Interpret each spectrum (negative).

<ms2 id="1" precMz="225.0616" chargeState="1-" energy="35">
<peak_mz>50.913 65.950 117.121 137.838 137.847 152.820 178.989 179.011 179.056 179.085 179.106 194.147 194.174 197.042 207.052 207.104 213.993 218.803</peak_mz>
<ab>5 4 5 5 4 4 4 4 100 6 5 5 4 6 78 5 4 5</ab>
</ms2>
The ion is C7H13O8-. Retention time: 66.7 min.

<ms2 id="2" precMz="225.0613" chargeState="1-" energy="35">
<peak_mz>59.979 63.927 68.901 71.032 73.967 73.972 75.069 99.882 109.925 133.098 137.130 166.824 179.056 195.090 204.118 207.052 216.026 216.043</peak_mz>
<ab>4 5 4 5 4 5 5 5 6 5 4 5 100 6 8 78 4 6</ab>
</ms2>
The ion is C7H13O8-. Retention time: 67.7 min.

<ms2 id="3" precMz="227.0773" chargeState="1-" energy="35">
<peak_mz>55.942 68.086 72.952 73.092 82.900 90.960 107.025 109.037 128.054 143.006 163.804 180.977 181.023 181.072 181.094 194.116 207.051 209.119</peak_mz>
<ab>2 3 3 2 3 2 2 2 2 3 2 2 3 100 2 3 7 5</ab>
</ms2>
The ion is C7H15O8-. Retention time: 68.3 min.

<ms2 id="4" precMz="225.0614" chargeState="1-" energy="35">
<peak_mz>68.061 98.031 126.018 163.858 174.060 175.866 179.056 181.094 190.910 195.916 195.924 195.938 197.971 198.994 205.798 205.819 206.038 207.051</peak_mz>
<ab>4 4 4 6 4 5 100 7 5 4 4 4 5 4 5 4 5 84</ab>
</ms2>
The ion is C7H13O8-. Retention time: 68.6 min.

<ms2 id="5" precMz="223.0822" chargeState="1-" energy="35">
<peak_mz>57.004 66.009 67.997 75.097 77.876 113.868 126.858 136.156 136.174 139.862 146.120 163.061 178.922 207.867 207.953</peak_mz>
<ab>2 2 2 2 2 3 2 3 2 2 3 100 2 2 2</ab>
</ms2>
The ion is C8H15O7-. Retention time: 68.8 min.

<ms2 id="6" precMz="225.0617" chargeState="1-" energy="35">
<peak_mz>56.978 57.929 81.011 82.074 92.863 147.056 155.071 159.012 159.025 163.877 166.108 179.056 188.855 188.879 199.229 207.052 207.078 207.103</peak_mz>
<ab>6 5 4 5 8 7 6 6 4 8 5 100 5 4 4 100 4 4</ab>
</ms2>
The ion is C7H13O8-. Retention time: 69.3 min.

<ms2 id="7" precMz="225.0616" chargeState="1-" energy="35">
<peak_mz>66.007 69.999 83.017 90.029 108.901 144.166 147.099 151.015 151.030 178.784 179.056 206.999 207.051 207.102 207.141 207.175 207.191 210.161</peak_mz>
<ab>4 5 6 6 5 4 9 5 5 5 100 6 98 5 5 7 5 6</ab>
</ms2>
The ion is C7H13O8-. Retention time: 70.4 min.

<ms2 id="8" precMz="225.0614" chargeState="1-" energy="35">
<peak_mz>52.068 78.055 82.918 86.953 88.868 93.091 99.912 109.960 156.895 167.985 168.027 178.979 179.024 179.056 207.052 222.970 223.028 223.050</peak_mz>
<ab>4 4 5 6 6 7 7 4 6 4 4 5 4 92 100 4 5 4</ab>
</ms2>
The ion is C7H13O8-. Retention time: 72.0 min.

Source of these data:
Listed for the study as a whole: Petroselinum crispum, blank sample
Instrument: LTQ-FT (Thermo Fisher Scientific)
Sample metadata: cultivar: Paramount; organism: Petroselinum crispum; tissue: shoot
Project: LC-MS analysis of parsley
Repository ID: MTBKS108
